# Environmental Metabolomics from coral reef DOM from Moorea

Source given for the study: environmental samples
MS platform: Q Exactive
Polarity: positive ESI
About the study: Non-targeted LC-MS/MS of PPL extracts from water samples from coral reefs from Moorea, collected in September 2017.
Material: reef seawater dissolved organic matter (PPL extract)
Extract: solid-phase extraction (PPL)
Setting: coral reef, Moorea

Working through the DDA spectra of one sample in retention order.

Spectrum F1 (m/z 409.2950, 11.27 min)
79.0545 6 C6H7+
81.0702 12 C6H9+
83.0858 4 C6H11+
85.0650 6 C5H9O+
87.0806 8 C5H11O+
89.0599 5
93.0700 13 C7H9+
95.0857 10 C7H11+
97.0650 12 C6H9O+
107.0857 14 C8H11+
109.0650 8 C7H9O+
109.1015 5 C8H13+
111.0807 5 C7H11O+
121.1015 7 C9H13+
133.1013 7 C10H13+
135.1170 54 C10H15+
137.0599 5 C8H9O2+
145.1015 7 C11H13+
151.1120 4 C10H15O+
153.1277 39 C10H17O+
163.1120 15 C11H15O+
165.1276 10 C11H17O+
167.0705 5 C9H11O3+
177.1276 10 C12H17O+
181.1222 5 C11H17O2+
185.1537 5 C11H21O2+
191.1069 54 C12H15O2+
193.1226 13 C12H17O2+
203.1435 17 C14H19O+
231.1594 62 C12H23O4+ loss of C12H18O
261.1851 12 C17H25O2+ loss of C7H16O3
263.2007 9 C17H27O2+ loss of C7H14O3
317.2480 13 C21H33O2+ loss of C3H8O3
345.2431 100 C22H33O3+ loss of C2H8O2
377.2692 31 C23H37O4+ loss of CH4O
Interpretation: Ion C24H41O5+, likely [M+H]+ of C24H40O5; structure open.

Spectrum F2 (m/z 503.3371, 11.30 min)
81.0701 11 C6H9+
93.0700 9 C7H9+
95.0856 26 C7H11+
105.0700 8 C8H9+
107.0856 13 C8H11+
109.1013 23 C8H13+
111.0442 10 C6H7O2+
119.0857 33 C9H11+
121.1014 13 C9H13+
123.1169 10 C9H15+
125.1327 11 C9H17+
131.0856 6 C10H11+
133.1013 26 C10H13+
135.1169 13 C10H15+
137.1326 9 C10H17+
145.1013 10 C11H13+
147.1170 23 C11H15+
149.1327 17 C11H17+
159.1171 13 C12H15+
161.1327 18 C12H17+
163.1483 44 C12H19+
173.1327 11 C13H17+
175.1484 18 C13H19+
187.1484 13 C14H19+
191.1796 28 C14H23+
201.1640 12 C15H21+
207.1018 6 C12H15O3+
243.2111 7 C18H27+
257.2266 100 C19H29+
283.2421 20 C21H31+
301.2523 19 C21H33O+
307.2417 6 C23H31+ loss of C7H16O6
367.2638 13 C25H35O2+ loss of C5H12O4
381.2794 19 C26H37O2+ loss of C4H10O4
399.2901 29 C26H39O3+ loss of C4H8O3
503.3351 14 C30H47O6+ (precursor)
Interpretation: Ion formula C30H47O6+; adduct and structure open. Class: Prenol lipids.

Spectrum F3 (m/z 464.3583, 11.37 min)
85.1014 4 C6H13+
87.0442 4 C4H7O2+
89.0599 8
99.0442 31 C5H7O2+
115.0391 34 C5H7O3+
133.0861 7
159.0654 100 C7H11O4+
233.1022 13 C10H17O6+
Interpretation: Ion C24H50NO7+, likely [M+NH4]+ of C24H46O7; structure open.

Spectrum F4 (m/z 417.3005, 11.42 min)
81.0702 68 C6H9+
93.0700 29 C7H9+
95.0857 78 C7H11+
105.0701 39 C8H9+
107.0858 44 C8H11+
109.1014 57 C8H13+
119.0859 52 C9H11+
121.1013 47 C9H13+
123.1168 39 C9H15+
131.0858 25 C10H11+
133.1015 45 C10H13+
135.1173 41 C10H15+
137.1327 40 C10H17+
145.1020 29 C11H13+
147.1171 40 C11H15+
149.1327 47 C11H17+
153.0550 32 C8H9O3+
159.1172 34 C12H15+
161.1329 30 C12H17+
163.1484 100 C12H19+
173.1327 37 C13H17+
175.1482 41 C13H19+
177.1642 25 C13H21+
187.1481 27 C14H19+
191.1797 79 C14H23+
257.2266 34 C19H29+ loss of C7H12O4
283.2421 30 C21H31+ loss of C5H10O4
301.2524 86 C21H33O+ loss of C5H8O3
303.2678 40 C21H35O+ loss of C5H6O3
367.2643 49 C25H35O2+ loss of CH6O2
369.2794 21 C25H37O2+ loss of CH4O2
371.2947 53 C25H39O2+ loss of CH2O2
381.2778 43
385.2760 45
399.2901 60 C26H39O3+ loss of H2O
417.3006 52 C26H41O4+ (precursor)
Interpretation: Ion formula C26H41O4+; adduct and structure open.

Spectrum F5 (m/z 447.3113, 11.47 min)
75.0444 10 C3H7O2+
81.0701 18 C6H9+
93.0700 10 C7H9+
95.0857 27 C7H11+
105.0700 10 C8H9+
107.0855 13 C8H11+
109.1014 21 C8H13+
115.0392 23 C5H7O3+
119.0856 19 C9H11+
121.0650 10 C8H9O+
121.1013 13 C9H13+
123.1170 13 C9H15+
131.0705 9 C6H11O3+
133.1013 20 C10H13+
135.1171 15 C10H15+
136.9997 19
137.1327 12 C10H17+
147.1173 12 C11H15+
149.1324 22 C11H17+
159.1173 13 C12H15+
161.1329 10 C12H17+
163.1485 26 C12H19+
169.0266 13
175.1490 11 C13H19+
195.1022 11 C11H15O3+
201.1644 10 C15H21+
219.1751 10 C15H23O+
223.0963 23 C12H15O4+
257.2265 31 C19H29+ loss of C8H14O5
317.2472 16 C21H33O2+ loss of C6H10O3
355.2639 10 C24H35O2+ loss of C3H8O3
369.2788 10 C25H37O2+ loss of C2H6O3
387.2901 55 C25H39O3+ loss of C2H4O2
397.2726 13
415.2847 12 C26H39O4+ loss of CH4O
429.2999 100 C27H41O4+ loss of H2O
Interpretation: Ion formula C27H43O5+; adduct and structure open.

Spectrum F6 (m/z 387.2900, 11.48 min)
81.0699 10 C6H9+
85.0650 6 C5H9O+
91.0543 6 C7H7+
95.0856 24 C7H11+
97.0647 8 C6H9O+
105.0700 7 C8H9+
105.1416 6
107.0858 6 C8H11+
119.0852 8 C9H11+
121.1013 7 C9H13+
123.0804 5 C8H11O+
123.1170 20 C9H15+
131.0855 8 C10H11+
133.1013 11 C10H13+
135.0805 12 C9H11O+
137.0960 5 C9H13O+
143.0875 6
145.1010 7 C11H13+
147.1168 7 C11H15+
162.1197 5
173.1330 6 C13H17+
177.1279 23 C12H17O+
191.1437 6 C13H19O+ loss of C12H20O2
194.8278 5
203.1824 7
324.9520 5
355.2656 7
387.2913 100 C25H39O3+ (precursor)
Interpretation: Ion formula C25H39O3+; adduct and structure open.
Chance of each structure for C25H38O3 [M+H]+: COC(=O)CCC(C)C1CCC2C3CCC4=CC(=O)CCC4(C)C3CCC12C 6%; COC(=O)CCC(C)C1CCC2C3C(=O)CC4CC=CCC4(C)C3CCC12C 4%; COC(=O)CCC(C)C1CCC2C3=CC(=O)C4CCCCC4(C)C3CCC21C (in silico) 4%; CC=C1C(=O)C2C3CCC(CCC(=O)OC)C3(C)CCC2C2(C)CCCCC12 4%; not listed 82%

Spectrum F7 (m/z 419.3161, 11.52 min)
79.0545 5 C6H7+
81.0702 11 C6H9+
91.0544 4 C7H7+
93.0701 11 C7H9+
95.0857 9 C7H11+
97.0649 7 C6H9O+
101.0963 6 C6H13O+
105.0700 4 C8H9+
107.0857 13 C8H11+
109.0650 8 C7H9O+
119.0857 6 C9H11+
121.1013 6 C9H13+
123.0806 11 C8H11O+
131.0857 6 C10H11+
135.0806 32 C9H11O+
147.1171 7 C11H15+
149.0963 5 C10H13O+
149.1327 7 C11H17+
159.1170 4 C12H15+
161.1329 5 C12H17+
165.0915 5 C10H13O2+
173.1327 10 C13H17+
177.1277 41 C12H17O+
179.1433 16 C12H19O+
181.1589 5 C12H21O+
189.1276 5 C13H17O+
191.1433 13 C13H19O+
203.1432 5 C14H19O+
209.1538 6 C13H21O2+
387.2901 100 C25H39O3+ loss of CH4O
Interpretation: Ion formula C26H43O4+; adduct and structure open.

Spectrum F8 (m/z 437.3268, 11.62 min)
81.0701 11 C6H9+
83.0856 7 C6H11+
85.0650 17 C5H9O+
93.0700 5 C7H9+
95.0856 15 C7H11+
97.0650 4 C6H9O+
97.1015 5 C7H13+
107.0856 13 C8H11+
109.0648 7 C7H9O+
109.1014 6 C8H13+
121.1013 9 C9H13+
131.0856 4 C10H11+
137.0597 4 C8H9O2+
163.1482 22 C12H19+
165.1280 5 C11H17O+
173.1325 13 C13H17+
177.1275 15 C12H17O+
181.1587 14 C12H21O+
191.1067 25 C12H15O2+
191.1432 5 C13H19O+
193.1226 11 C12H17O2+
203.1433 16 C14H19O+
213.1852 5 C13H25O2+
259.1906 38 C14H27O4+ loss of C12H18O
289.2161 100 C19H29O2+ loss of C7H16O3
345.2791 8 C23H37O2+ loss of C3H8O3
373.2739 55 C24H37O3+ loss of C2H8O2
405.3005 31 C25H41O4+ loss of CH4O
Interpretation: Ion C26H45O5+, likely [M+H]+ of C26H44O5; structure open.

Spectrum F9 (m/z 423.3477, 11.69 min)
81.0701 5 C6H9+
95.0856 9 C7H11+
107.0856 6 C8H11+
109.1013 4 C8H13+
119.0859 7 C9H11+
121.1015 6 C9H13+
123.0805 10 C8H11O+
133.1013 7 C10H13+
161.1328 6 C12H17+
175.1487 6 C13H19+
179.1434 10 C12H19O+
191.1434 6 C13H19O+
331.3000 24 C23H39O+ loss of C3H8O3
359.2950 100 C24H39O2+ loss of C2H8O2
391.3213 61 C25H43O3+ loss of CH4O
Interpretation: Ion formula C26H47O4+; adduct and structure open.

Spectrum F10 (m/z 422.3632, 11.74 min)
331.2996 17 C23H39O+ loss of C3H9NO2
359.2951 100 C24H39O2+ loss of C2H9NO
391.3213 15 C25H43O3+ loss of CH5N
Interpretation: Ion formula C26H48NO3+; adduct and structure open.

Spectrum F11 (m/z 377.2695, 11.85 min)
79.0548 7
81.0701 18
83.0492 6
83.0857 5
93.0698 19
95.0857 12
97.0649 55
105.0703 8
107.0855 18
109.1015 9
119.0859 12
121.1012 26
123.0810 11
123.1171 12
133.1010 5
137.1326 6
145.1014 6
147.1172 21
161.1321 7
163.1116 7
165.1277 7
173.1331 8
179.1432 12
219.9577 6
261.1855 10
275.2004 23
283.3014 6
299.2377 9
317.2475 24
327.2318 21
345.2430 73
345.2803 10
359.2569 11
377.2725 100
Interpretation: No annotation.

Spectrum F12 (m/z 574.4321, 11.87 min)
95.0857 6 C7H11+
101.0598 21 C5H9O2+
105.0697 5 C8H9+
111.0442 25 C6H7O2+
129.0552 14 C6H9O3+
169.0861 4 C9H13O3+
187.0968 18 C9H15O4+
299.2220 100 C17H31O4+
320.1881 4
371.1685 5
Interpretation: Ion C31H60NO8+, likely [M+NH4]+ of C31H56O8; structure open.

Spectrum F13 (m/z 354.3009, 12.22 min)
81.0702 23 C6H9+
83.0860 10 C6H11+
84.0449 11 C4H6NO+
95.0856 23 C7H11+
99.0442 72 C5H7O2+
103.0754 32 C5H11O2+
109.1014 14 C8H13+
121.1016 7 C9H13+
138.1286 8 C9H16N+
148.1128 13 C10H14N+
166.1228 26 C10H16NO+ loss of C11H24O2
168.1751 43 C11H22N+ loss of C10H18O3
180.1386 12 C11H18NO+ loss of C10H22O2
182.1906 65 C12H24N+ loss of C9H16O3
198.1491 100 C11H20NO2+ loss of C10H20O
212.1649 68 C12H22NO2+ loss of C9H18O
256.2636 91 C16H34NO+ loss of C5H6O2
322.2542 9
336.2919 10
Interpretation: Ion C21H40NO3+, likely [M+H]+ of C21H39NO3; structure open.

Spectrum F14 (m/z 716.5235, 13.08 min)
79.0545 5 C6H7+
81.0702 14 C6H9+
83.0858 12 C6H11+
90.9768 15
93.0699 6 C7H9+
95.0856 21 C7H11+
97.1012 11 C7H13+
107.0858 4 C8H11+
109.1012 13 C8H13+
121.1012 15 C9H13+
123.1168 5 C9H15+
135.1171 8 C10H15+
158.9641 11
226.9515 18
237.2216 5 C16H29O+
280.2620 5
308.8903 13
575.5042 100 C37H67O4+ loss of C2H8NO4P
Interpretation: PE 34:2, C39H74NO8P, [M+H]+; phosphatidylethanolamine by its class-specific fragments. Only the total of carbons and double bonds is known.
